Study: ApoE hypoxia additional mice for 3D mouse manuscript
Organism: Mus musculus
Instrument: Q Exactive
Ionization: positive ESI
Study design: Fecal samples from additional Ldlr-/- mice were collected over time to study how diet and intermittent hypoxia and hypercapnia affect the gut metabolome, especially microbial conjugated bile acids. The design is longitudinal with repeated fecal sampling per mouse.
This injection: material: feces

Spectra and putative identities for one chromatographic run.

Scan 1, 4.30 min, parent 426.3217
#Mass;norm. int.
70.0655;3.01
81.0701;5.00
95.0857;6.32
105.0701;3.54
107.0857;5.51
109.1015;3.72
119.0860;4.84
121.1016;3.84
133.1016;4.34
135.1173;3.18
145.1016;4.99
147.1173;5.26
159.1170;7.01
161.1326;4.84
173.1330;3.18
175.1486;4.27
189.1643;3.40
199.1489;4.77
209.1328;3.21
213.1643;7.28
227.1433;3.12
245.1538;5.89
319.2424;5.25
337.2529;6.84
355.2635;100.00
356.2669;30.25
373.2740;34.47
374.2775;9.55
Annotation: C24H40O5, seen as [M+NH4]+. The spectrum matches cholic acid, CC(CCC(=O)O)C1CCC2C3C(O)CC4CC(O)CCC4(C)C3CC(O)C12C (MSI level 2). Compound class: Lipids and lipid-like molecules / Steroids and steroid derivatives.
Peak formulas, by exact mass: 373.2740 C24H37O3+ (loss of 2 H2O + NH3) | 355.2635 C24H35O2+ (loss of H9NO3) | 337.2529 C24H33O+ (loss of H11NO4) | 227.1433 C16H19O+ | 213.1643 C16H21+ | 209.1328 C16H17+ | 199.1489 C15H19+ | 173.1330 C13H17+ | 161.1326 C12H17+ | 159.1170 C12H15+ | 147.1173 C11H15+ | 145.1016 C11H13+ | 135.1173 C10H15+ | 133.1016 C10H13+ | 121.1016 C9H13+ | 119.0860 C9H11+ | 107.0857 C8H11+ | 105.0701 C8H9+ | 95.0857 C7H11+ | 81.0701 C6H9+

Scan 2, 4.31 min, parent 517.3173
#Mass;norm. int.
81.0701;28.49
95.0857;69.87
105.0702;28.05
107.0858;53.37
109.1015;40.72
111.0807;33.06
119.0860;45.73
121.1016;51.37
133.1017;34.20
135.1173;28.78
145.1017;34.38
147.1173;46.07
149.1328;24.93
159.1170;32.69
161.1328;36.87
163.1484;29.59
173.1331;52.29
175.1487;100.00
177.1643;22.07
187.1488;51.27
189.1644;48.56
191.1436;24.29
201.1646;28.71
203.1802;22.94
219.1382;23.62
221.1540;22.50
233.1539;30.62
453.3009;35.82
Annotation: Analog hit: ilexgeninA | CC1CCC2(C(=O)O)CCC3(C)C(=CCC4C5(C)CCC(O)C(C)(C(=O)O)C5CCC43C)C2C1(C)O | [M+H]+ | delta +13.9793 | +O -H2. So [M+H]+ of C30H44O7. Likely change: CH2 oxidized to a carbonyl. The formula is firmer than the structure.
Peak formulas, by exact mass: 453.3009 C29H41O4+ (loss of CH2O2 + H2O) | 233.1539 C15H21O2+ | 221.1540 C14H21O2+ | 219.1382 C14H19O2+ | 201.1646 C15H21+ | 191.1436 C13H19O+ | 189.1644 C14H21+ | 187.1488 C14H19+ | 177.1643 C13H21+ | 175.1487 C13H19+ | 173.1331 C13H17+ | 163.1484 C12H19+ | 161.1328 C12H17+ | 159.1170 C12H15+ | 149.1328 C11H17+ | 147.1173 C11H15+ | 145.1017 C11H13+ | 135.1173 C10H15+ | 133.1017 C10H13+ | 121.1016 C9H13+ | 119.0860 C9H11+ | 109.1015 C8H13+ | 107.0858 C8H11+ | 105.0702 C8H9+ | 95.0857 C7H11+ | 81.0701 C6H9+

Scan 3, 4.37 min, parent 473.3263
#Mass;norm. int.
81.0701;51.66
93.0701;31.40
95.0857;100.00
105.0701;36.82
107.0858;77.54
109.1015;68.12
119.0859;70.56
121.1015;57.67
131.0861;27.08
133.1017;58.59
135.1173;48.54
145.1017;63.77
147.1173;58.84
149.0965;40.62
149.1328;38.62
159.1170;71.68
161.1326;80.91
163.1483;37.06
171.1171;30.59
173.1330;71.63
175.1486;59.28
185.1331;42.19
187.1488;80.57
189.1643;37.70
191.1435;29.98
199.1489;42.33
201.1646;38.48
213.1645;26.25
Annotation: Ion formula C29H45O5+; adduct and structure open.
Peak formulas, by exact mass: 213.1645 C16H21+ | 201.1646 C15H21+ | 199.1489 C15H19+ | 191.1435 C13H19O+ | 189.1643 C14H21+ | 187.1488 C14H19+ | 185.1331 C14H17+ | 175.1486 C13H19+ | 173.1330 C13H17+ | 171.1171 C13H15+ | 163.1483 C12H19+ | 161.1326 C12H17+ | 159.1170 C12H15+ | 149.1328 C11H17+ | 149.0965 C10H13O+ | 147.1173 C11H15+ | 145.1017 C11H13+ | 135.1173 C10H15+ | 133.1017 C10H13+ | 131.0861 C10H11+ | 121.1015 C9H13+ | 119.0859 C9H11+ | 109.1015 C8H13+ | 107.0858 C8H11+ | 105.0701 C8H9+ | 95.0857 C7H11+ | 93.0701 C7H9+ | 81.0701 C6H9+

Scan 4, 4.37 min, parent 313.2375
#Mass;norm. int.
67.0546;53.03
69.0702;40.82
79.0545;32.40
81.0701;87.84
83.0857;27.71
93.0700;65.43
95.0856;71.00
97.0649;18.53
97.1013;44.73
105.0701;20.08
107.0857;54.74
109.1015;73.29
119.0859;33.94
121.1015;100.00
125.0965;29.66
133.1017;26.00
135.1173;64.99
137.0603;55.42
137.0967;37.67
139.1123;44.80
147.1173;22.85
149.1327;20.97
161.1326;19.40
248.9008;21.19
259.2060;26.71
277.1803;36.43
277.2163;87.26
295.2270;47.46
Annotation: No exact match. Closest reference: FA 18:2;O3 ([M+H-H2O]+ 311.2217), shifted by +2.0157 (+H2). That gives C18H33O4+. Most simply two more hydrogens (a reduced form), position undetermined. The formula is firmer than the structure.
Peak formulas, by exact mass: 295.2270 C18H31O3+ (loss of H2O) | 277.2163 C18H29O2+ (loss of 2 H2O) | 259.2060 C18H27O+ (loss of 3 H2O) | 161.1326 C12H17+ | 149.1327 C11H17+ | 147.1173 C11H15+ | 139.1123 C9H15O+ | 137.0967 C9H13O+ | 135.1173 C10H15+ | 133.1017 C10H13+ | 125.0965 C8H13O+ | 121.1015 C9H13+ | 119.0859 C9H11+ | 109.1015 C8H13+ | 107.0857 C8H11+ | 105.0701 C8H9+ | 97.1013 C7H13+ | 97.0649 C6H9O+ | 95.0856 C7H11+ | 93.0700 C7H9+ | 83.0857 C6H11+ | 81.0701 C6H9+ | 79.0545 C6H7+ | 69.0702 C5H9+ | 67.0546 C5H7+

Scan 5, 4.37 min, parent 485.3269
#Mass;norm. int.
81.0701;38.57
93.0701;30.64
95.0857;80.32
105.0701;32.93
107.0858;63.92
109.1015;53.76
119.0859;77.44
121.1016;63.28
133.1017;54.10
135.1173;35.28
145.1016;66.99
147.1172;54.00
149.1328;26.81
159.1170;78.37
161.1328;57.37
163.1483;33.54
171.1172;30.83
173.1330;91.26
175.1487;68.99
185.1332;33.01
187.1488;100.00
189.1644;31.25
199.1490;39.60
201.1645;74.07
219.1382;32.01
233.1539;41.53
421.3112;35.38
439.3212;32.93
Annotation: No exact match. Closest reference: Asiatic Acid, CC1CCC2(C(=O)O)CCC3(C)C(=CCC4C5(C)CC(O)C(O)C(C)(CO)C5CCC43C)C2C1C ([M+H-H2O]+ 471.3469), shifted by +13.9793 (+O -H2). That gives C30H45O5+. Likely change: CH2 oxidized to a carbonyl. Treat the relationship as a lead only.
Peak formulas, by exact mass: 439.3212 C29H43O3+ (loss of CH2O2) | 421.3112 C29H41O2+ (loss of CH2O2 + H2O) | 233.1539 C15H21O2+ | 219.1382 C14H19O2+ | 201.1645 C15H21+ | 199.1490 C15H19+ | 189.1644 C14H21+ | 187.1488 C14H19+ | 175.1487 C13H19+ | 173.1330 C13H17+ | 171.1172 C13H15+ | 163.1483 C12H19+ | 161.1328 C12H17+ | 159.1170 C12H15+ | 149.1328 C11H17+ | 147.1172 C11H15+ | 145.1016 C11H13+ | 135.1173 C10H15+ | 133.1017 C10H13+ | 121.1016 C9H13+ | 119.0859 C9H11+ | 109.1015 C8H13+ | 107.0858 C8H11+ | 105.0701 C8H9+ | 95.0857 C7H11+ | 93.0701 C7H9+ | 81.0701 C6H9+

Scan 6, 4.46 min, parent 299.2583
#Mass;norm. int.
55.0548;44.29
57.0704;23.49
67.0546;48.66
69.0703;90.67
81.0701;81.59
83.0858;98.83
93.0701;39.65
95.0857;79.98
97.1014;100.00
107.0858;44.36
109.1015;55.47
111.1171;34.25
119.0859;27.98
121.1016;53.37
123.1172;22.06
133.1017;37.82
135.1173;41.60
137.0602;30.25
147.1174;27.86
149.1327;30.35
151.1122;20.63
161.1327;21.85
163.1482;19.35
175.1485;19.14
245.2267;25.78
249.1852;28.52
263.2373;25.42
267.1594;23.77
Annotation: Ion formula C18H35O3+; adduct and structure open.
Peak formulas, by exact mass: 263.2373 C18H31O+ (loss of 2 H2O) | 245.2267 C18H29+ (loss of 3 H2O) | 163.1482 C12H19+ | 161.1327 C12H17+ | 151.1122 C10H15O+ | 149.1327 C11H17+ | 147.1174 C11H15+ | 135.1173 C10H15+ | 133.1017 C10H13+ | 123.1172 C9H15+ | 121.1016 C9H13+ | 119.0859 C9H11+ | 111.1171 C8H15+ | 109.1015 C8H13+ | 107.0858 C8H11+ | 97.1014 C7H13+ | 95.0857 C7H11+ | 93.0701 C7H9+ | 83.0858 C6H11+ | 81.0701 C6H9+ | 69.0703 C5H9+ | 67.0546 C5H7+ | 57.0704 C4H9+ | 55.0548 C4H7+

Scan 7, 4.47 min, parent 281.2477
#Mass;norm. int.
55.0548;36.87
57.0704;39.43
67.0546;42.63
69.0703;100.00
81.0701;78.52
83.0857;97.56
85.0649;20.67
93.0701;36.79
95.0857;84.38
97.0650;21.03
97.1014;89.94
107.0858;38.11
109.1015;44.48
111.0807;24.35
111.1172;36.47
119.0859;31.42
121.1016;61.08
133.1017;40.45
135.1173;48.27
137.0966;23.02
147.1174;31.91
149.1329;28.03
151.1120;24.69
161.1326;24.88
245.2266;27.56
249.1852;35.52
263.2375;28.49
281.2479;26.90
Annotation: Ion formula C18H33O2+; adduct and structure open. Class: Fatty Acyls.
Peak formulas, by exact mass: 281.2479 C18H33O2+ precursor | 263.2375 C18H31O+ (loss of H2O) | 245.2266 C18H29+ (loss of 2 H2O) | 151.1120 C10H15O+ | 149.1329 C11H17+ | 147.1174 C11H15+ | 137.0966 C9H13O+ | 135.1173 C10H15+ | 133.1017 C10H13+ | 121.1016 C9H13+ | 119.0859 C9H11+ | 111.1172 C8H15+ | 111.0807 C7H11O+ | 109.1015 C8H13+ | 107.0858 C8H11+ | 97.1014 C7H13+ | 97.0650 C6H9O+ | 95.0857 C7H11+ | 93.0701 C7H9+ | 85.0649 C5H9O+ | 83.0857 C6H11+ | 81.0701 C6H9+ | 69.0703 C5H9+ | 67.0546 C5H7+ | 57.0704 C4H9+ | 55.0548 C4H7+

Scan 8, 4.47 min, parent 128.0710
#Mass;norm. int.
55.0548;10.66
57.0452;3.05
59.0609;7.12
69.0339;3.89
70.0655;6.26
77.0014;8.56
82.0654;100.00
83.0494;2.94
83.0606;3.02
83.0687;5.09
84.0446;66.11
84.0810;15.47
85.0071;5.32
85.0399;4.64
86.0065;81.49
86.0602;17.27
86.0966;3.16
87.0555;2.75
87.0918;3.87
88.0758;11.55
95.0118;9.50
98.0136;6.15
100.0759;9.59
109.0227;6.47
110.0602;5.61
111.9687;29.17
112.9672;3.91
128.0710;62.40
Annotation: Ion formula C6H10NO2+; adduct and structure open.
Peak formulas, by exact mass: 128.0710 C6H10NO2+ precursor | 110.0602 C6H8NO+ (loss of H2O) | 100.0759 C5H10NO+ (loss of CO) | 86.0602 C4H8NO+ (loss of C2H2O) | 84.0810 C5H10N+ (loss of CO2) | 84.0446 C4H6NO+ (loss of C2H4O) | 82.0654 C5H8N+ (loss of CH2O2) | 70.0655 C4H8N+ (loss of C2H2O2) | 55.0548 C4H7+ (loss of C2H3NO2)
Possible structures for C6H11NO3 [M+H-H2O]+ (probability): Allysine, NC(CCCC=O)C(=O)O 0.07 | 5-oxo-norleucine, CC(=O)CCC(N)C(=O)O 0.04 | 4-amino-5-oxohexanoic acid, CC(=O)C(N)CCC(=O)O 0.04 | other 0.85

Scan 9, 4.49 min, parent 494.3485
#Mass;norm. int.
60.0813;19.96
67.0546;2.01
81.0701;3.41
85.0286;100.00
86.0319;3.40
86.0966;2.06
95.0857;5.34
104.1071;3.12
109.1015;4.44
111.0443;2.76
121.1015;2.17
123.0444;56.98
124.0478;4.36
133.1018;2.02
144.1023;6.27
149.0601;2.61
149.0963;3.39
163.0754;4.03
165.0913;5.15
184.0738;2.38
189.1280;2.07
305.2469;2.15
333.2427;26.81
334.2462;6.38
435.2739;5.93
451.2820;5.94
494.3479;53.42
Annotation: Fragments are those of a acylcarnitine. Mass fits CAR 21:4;O2, C28H47NO6, as [M+H]+.
Peak formulas, by exact mass: 494.3479 C28H48NO6+ precursor | 435.2739 C25H39O6+ (loss of C3H9N) | 333.2427 C21H33O3+ | 165.0913 C10H13O2+ | 163.0754 C10H11O2+ | 144.1023 C7H14NO2+ | 123.0444 C7H7O2+ | 109.1015 C8H13+ | 95.0857 C7H11+ | 85.0286 C4H5O2+ | 60.0813 C3H10N+

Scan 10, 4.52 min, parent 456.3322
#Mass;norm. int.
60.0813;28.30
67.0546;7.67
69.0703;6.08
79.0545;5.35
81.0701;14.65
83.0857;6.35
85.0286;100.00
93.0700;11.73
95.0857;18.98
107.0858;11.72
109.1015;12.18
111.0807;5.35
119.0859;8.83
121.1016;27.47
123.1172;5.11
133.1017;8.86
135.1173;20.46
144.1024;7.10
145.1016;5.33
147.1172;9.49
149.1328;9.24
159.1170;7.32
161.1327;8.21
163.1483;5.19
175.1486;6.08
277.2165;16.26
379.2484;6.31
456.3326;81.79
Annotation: Lipid: CAR 18:2;O2 (C25H45NO6, [M+H]+).
Peak formulas, by exact mass: 456.3326 C25H46NO6+ precursor | 379.2484 C22H35O5+ (loss of C3H11NO) | 277.2165 C18H29O2+ | 175.1486 C13H19+ | 163.1483 C12H19+ | 161.1327 C12H17+ | 159.1170 C12H15+ | 149.1328 C11H17+ | 147.1172 C11H15+ | 145.1016 C11H13+ | 144.1024 C7H14NO2+ | 135.1173 C10H15+ | 133.1017 C10H13+ | 123.1172 C9H15+ | 121.1016 C9H13+ | 119.0859 C9H11+ | 111.0807 C7H11O+ | 109.1015 C8H13+ | 107.0858 C8H11+ | 95.0857 C7H11+ | 93.0700 C7H9+ | 85.0286 C4H5O2+ | 83.0857 C6H11+ | 81.0701 C6H9+ | 79.0545 C6H7+ | 69.0703 C5H9+ | 67.0546 C5H7+ | 60.0813 C3H10N+

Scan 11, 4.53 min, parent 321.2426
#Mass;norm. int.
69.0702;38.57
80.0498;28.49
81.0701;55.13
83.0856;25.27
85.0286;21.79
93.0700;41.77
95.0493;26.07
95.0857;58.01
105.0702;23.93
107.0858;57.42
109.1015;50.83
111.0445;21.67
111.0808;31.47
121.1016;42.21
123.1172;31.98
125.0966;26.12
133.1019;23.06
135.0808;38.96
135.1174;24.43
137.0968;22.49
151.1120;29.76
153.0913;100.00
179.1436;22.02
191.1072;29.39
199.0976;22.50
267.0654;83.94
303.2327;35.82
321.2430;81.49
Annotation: Ion formula C20H33O3+; adduct and structure open.
Peak formulas, by exact mass: 321.2430 C20H33O3+ precursor | 303.2327 C20H31O2+ (loss of H2O) | 191.1072 C12H15O2+ | 179.1436 C12H19O+ | 153.0913 C9H13O2+ | 151.1120 C10H15O+ | 137.0968 C9H13O+ | 135.1174 C10H15+ | 135.0808 C9H11O+ | 133.1019 C10H13+ | 125.0966 C8H13O+ | 123.1172 C9H15+ | 121.1016 C9H13+ | 111.0808 C7H11O+ | 111.0445 C6H7O2+ | 109.1015 C8H13+ | 107.0858 C8H11+ | 105.0702 C8H9+ | 95.0857 C7H11+ | 95.0493 C6H7O+ | 93.0700 C7H9+ | 85.0286 C4H5O2+ | 83.0856 C6H11+ | 81.0701 C6H9+ | 69.0702 C5H9+

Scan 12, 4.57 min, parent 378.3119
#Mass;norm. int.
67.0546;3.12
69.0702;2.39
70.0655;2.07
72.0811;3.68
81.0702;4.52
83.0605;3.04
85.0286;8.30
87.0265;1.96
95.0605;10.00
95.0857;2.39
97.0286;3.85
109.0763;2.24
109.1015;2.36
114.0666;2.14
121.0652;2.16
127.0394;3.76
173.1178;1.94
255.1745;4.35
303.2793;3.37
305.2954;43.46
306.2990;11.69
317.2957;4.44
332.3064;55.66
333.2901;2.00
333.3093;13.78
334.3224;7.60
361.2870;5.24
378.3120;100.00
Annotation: Ion C22H40N3O2+, likely [M+H]+ of C22H39N3O2; structure open.
Peak formulas, by exact mass: 378.3120 C22H40N3O2+ precursor | 334.3224 C21H40N3+ (loss of CO2) | 332.3064 C21H38N3+ (loss of CH2O2) | 317.2957 C21H37N2+ (loss of CH3NO2) | 305.2954 C20H37N2+ (loss of C2H3NO2) | 303.2793 C20H35N2+ (loss of C2H5NO2) | 109.1015 C8H13+ | 109.0763 C6H9N2+ | 97.0286 C5H5O2+ | 95.0857 C7H11+ | 95.0605 C5H7N2+ | 85.0286 C4H5O2+ | 83.0605 C4H7N2+ | 81.0702 C6H9+ | 72.0811 C4H10N+ | 69.0702 C5H9+ | 67.0546 C5H7+

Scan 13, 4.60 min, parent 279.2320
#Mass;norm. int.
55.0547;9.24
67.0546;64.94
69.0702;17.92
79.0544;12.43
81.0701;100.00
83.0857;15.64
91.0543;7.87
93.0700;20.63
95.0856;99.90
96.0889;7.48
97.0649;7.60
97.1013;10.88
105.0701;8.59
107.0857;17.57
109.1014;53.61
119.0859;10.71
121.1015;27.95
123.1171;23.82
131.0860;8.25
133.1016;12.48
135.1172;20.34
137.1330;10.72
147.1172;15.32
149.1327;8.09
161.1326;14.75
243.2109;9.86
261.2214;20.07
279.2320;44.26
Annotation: Ion formula C18H31O2+; adduct and structure open. Class: Fatty Acyls. Possibly formed in the source.
Peak formulas, by exact mass: 279.2320 C18H31O2+ precursor | 261.2214 C18H29O+ (loss of H2O) | 243.2109 C18H27+ (loss of 2 H2O) | 161.1326 C12H17+ | 149.1327 C11H17+ | 147.1172 C11H15+ | 137.1330 C10H17+ | 135.1172 C10H15+ | 133.1016 C10H13+ | 131.0860 C10H11+ | 123.1171 C9H15+ | 121.1015 C9H13+ | 119.0859 C9H11+ | 109.1014 C8H13+ | 107.0857 C8H11+ | 105.0701 C8H9+ | 97.1013 C7H13+ | 97.0649 C6H9O+ | 95.0856 C7H11+ | 93.0700 C7H9+ | 91.0543 C7H7+ | 83.0857 C6H11+ | 81.0701 C6H9+ | 79.0544 C6H7+ | 69.0702 C5H9+ | 67.0546 C5H7+ | 55.0547 C4H7+

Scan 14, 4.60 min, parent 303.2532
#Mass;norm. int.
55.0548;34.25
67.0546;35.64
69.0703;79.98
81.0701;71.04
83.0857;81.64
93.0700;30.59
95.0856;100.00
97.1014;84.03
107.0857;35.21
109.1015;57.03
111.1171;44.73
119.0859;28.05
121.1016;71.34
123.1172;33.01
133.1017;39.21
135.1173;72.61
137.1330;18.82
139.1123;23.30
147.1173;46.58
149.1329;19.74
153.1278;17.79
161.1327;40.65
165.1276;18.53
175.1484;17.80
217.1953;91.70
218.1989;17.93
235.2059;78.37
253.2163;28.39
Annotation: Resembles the [M+H]+ spectrum of Nephrosteranic acid (CCCCCCCCCCCC1OC(=O)C(C)C1C(=O)O, m/z 299.2217); the precursor differs by +H4. Likely C17H34O4, observed as [M+H]+. The scaffold is a hypothesis.
Peak formulas, by exact mass: 235.2059 C16H27O+ (loss of CH8O3) | 217.1953 C16H25+ (loss of CH10O4) | 161.1327 C12H17+ | 149.1329 C11H17+ | 147.1173 C11H15+ | 137.1330 C10H17+ | 135.1173 C10H15+ | 133.1017 C10H13+ | 123.1172 C9H15+ | 121.1016 C9H13+ | 119.0859 C9H11+ | 111.1171 C8H15+ | 109.1015 C8H13+ | 107.0857 C8H11+ | 97.1014 C7H13+ | 95.0856 C7H11+ | 93.0700 C7H9+ | 83.0857 C6H11+ | 81.0701 C6H9+ | 69.0703 C5H9+ | 67.0546 C5H7+ | 55.0548 C4H7+

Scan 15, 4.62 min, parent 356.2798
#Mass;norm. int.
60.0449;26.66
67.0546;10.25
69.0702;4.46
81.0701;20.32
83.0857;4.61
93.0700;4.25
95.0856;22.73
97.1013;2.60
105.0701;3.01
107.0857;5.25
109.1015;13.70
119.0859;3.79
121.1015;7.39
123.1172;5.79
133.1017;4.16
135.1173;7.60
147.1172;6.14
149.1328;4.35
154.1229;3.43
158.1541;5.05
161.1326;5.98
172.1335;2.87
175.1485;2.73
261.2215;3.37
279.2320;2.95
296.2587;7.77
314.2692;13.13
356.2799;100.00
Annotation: Ion formula C20H38NO4+; adduct and structure open.
Peak formulas, by exact mass: 356.2799 C20H38NO4+ precursor | 314.2692 C18H36NO3+ (loss of C2H2O) | 296.2587 C18H34NO2+ (loss of C2H4O2) | 279.2320 C18H31O2+ (loss of C2H7NO2) | 261.2215 C18H29O+ (loss of C2H9NO3) | 175.1485 C13H19+ | 172.1335 C9H18NO2+ | 161.1326 C12H17+ | 158.1541 C9H20NO+ | 154.1229 C9H16NO+ | 149.1328 C11H17+ | 147.1172 C11H15+ | 135.1173 C10H15+ | 133.1017 C10H13+ | 123.1172 C9H15+ | 121.1015 C9H13+ | 119.0859 C9H11+ | 109.1015 C8H13+ | 107.0857 C8H11+ | 105.0701 C8H9+ | 97.1013 C7H13+ | 95.0856 C7H11+ | 93.0700 C7H9+ | 83.0857 C6H11+ | 81.0701 C6H9+ | 69.0702 C5H9+ | 67.0546 C5H7+ | 60.0449 C2H6NO+

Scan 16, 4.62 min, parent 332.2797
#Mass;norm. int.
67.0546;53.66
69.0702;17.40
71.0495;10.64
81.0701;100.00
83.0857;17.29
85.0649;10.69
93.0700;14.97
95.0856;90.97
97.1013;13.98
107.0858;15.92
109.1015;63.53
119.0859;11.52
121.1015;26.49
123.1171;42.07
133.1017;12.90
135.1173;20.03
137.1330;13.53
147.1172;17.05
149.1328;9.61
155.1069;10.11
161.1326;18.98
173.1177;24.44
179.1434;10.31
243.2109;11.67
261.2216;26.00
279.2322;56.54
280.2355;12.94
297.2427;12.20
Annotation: Ion C18H38NO4+, likely [M+NH4]+ of C18H34O4; structure open.
Peak formulas, by exact mass: 297.2427 C18H33O3+ (loss of H2O + NH3) | 279.2322 C18H31O2+ (loss of 2 H2O + NH3) | 261.2216 C18H29O+ (loss of H9NO3) | 243.2109 C18H27+ (loss of H11NO4) | 179.1434 C12H19O+ | 173.1177 C9H17O3+ | 161.1326 C12H17+ | 155.1069 C9H15O2+ | 149.1328 C11H17+ | 147.1172 C11H15+ | 137.1330 C10H17+ | 135.1173 C10H15+ | 133.1017 C10H13+ | 123.1171 C9H15+ | 121.1015 C9H13+ | 119.0859 C9H11+ | 109.1015 C8H13+ | 107.0858 C8H11+ | 97.1013 C7H13+ | 95.0856 C7H11+ | 93.0700 C7H9+ | 85.0649 C5H9O+ | 83.0857 C6H11+ | 81.0701 C6H9+ | 71.0495 C4H7O+ | 69.0702 C5H9+ | 67.0546 C5H7+

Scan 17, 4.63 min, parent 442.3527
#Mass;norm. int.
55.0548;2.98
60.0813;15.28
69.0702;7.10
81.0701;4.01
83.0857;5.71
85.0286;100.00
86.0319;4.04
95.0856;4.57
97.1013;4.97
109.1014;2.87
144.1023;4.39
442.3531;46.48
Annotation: CAR 18:1;O, C25H47NO5, [M+H]+; acylcarnitine by its class-specific fragments. Only the carbons, unsaturation and extra oxygens of the chain are known.
Peak formulas, by exact mass: 442.3531 C25H48NO5+ precursor | 144.1023 C7H14NO2+ | 97.1013 C7H13+ | 95.0856 C7H11+ | 85.0286 C4H5O2+ | 83.0857 C6H11+ | 81.0701 C6H9+ | 69.0702 C5H9+ | 60.0813 C3H10N+

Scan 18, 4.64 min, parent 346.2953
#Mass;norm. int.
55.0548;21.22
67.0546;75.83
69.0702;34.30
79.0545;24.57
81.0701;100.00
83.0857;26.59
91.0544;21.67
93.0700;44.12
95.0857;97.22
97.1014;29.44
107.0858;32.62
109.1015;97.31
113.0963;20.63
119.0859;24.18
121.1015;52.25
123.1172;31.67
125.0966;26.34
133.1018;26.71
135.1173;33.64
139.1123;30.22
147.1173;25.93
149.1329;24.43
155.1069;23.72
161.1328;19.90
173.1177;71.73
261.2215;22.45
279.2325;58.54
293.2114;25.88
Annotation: Ion C19H40NO4+, likely [M+NH4]+ of C19H36O4; structure open.
Peak formulas, by exact mass: 279.2325 C18H31O2+ (loss of CH9NO2) | 261.2215 C18H29O+ (loss of CH11NO3) | 173.1177 C9H17O3+ | 161.1328 C12H17+ | 155.1069 C9H15O2+ | 149.1329 C11H17+ | 147.1173 C11H15+ | 139.1123 C9H15O+ | 135.1173 C10H15+ | 133.1018 C10H13+ | 125.0966 C8H13O+ | 123.1172 C9H15+ | 121.1015 C9H13+ | 119.0859 C9H11+ | 113.0963 C7H13O+ | 109.1015 C8H13+ | 107.0858 C8H11+ | 97.1014 C7H13+ | 95.0857 C7H11+ | 93.0700 C7H9+ | 91.0544 C7H7+ | 83.0857 C6H11+ | 81.0701 C6H9+ | 79.0545 C6H7+ | 69.0702 C5H9+ | 67.0546 C5H7+ | 55.0548 C4H7+

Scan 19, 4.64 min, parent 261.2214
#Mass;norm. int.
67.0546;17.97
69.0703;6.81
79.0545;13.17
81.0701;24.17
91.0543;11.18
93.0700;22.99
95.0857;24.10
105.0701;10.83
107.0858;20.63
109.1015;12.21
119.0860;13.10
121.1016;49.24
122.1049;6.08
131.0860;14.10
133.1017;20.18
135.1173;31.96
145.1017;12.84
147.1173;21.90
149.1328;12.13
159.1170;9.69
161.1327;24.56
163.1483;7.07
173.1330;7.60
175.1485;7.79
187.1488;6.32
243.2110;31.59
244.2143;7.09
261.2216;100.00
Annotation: Ion formula C18H29O+; adduct and structure open.
Peak formulas, by exact mass: 261.2216 C18H29O+ precursor | 243.2110 C18H27+ (loss of H2O) | 187.1488 C14H19+ (loss of C4H10O) | 175.1485 C13H19+ (loss of C5H10O) | 173.1330 C13H17+ (loss of C5H12O) | 163.1483 C12H19+ (loss of C6H10O) | 161.1327 C12H17+ | 159.1170 C12H15+ | 149.1328 C11H17+ | 147.1173 C11H15+ | 145.1017 C11H13+ | 135.1173 C10H15+ | 133.1017 C10H13+ | 131.0860 C10H11+ | 121.1016 C9H13+ | 119.0860 C9H11+ | 109.1015 C8H13+ | 107.0858 C8H11+ | 105.0701 C8H9+ | 95.0857 C7H11+ | 93.0700 C7H9+ | 91.0543 C7H7+ | 81.0701 C6H9+ | 79.0545 C6H7+ | 69.0703 C5H9+ | 67.0546 C5H7+

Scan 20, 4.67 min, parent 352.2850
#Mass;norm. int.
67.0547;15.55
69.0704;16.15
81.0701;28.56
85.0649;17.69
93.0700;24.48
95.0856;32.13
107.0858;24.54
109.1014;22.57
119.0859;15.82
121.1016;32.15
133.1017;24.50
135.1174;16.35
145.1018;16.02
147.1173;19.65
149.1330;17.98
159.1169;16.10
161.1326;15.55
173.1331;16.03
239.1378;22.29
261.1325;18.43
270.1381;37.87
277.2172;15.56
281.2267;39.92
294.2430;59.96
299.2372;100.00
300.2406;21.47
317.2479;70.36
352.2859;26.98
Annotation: Ion formula C21H38NO3+; adduct and structure open.
Peak formulas, by exact mass: 352.2859 C21H38NO3+ precursor | 317.2479 C21H33O2+ (loss of H2O + NH3) | 299.2372 C21H31O+ (loss of 2 H2O + NH3) | 294.2430 C18H32NO2+ (loss of C3H6O) | 281.2267 C21H29+ (loss of H9NO3) | 277.2172 C18H29O2+ (loss of C3H9NO) | 173.1331 C13H17+ | 161.1326 C12H17+ | 159.1169 C12H15+ | 149.1330 C11H17+ | 147.1173 C11H15+ | 145.1018 C11H13+ | 135.1174 C10H15+ | 133.1017 C10H13+ | 121.1016 C9H13+ | 119.0859 C9H11+ | 109.1014 C8H13+ | 107.0858 C8H11+ | 95.0856 C7H11+ | 93.0700 C7H9+ | 85.0649 C5H9O+ | 81.0701 C6H9+ | 69.0704 C5H9+ | 67.0547 C5H7+
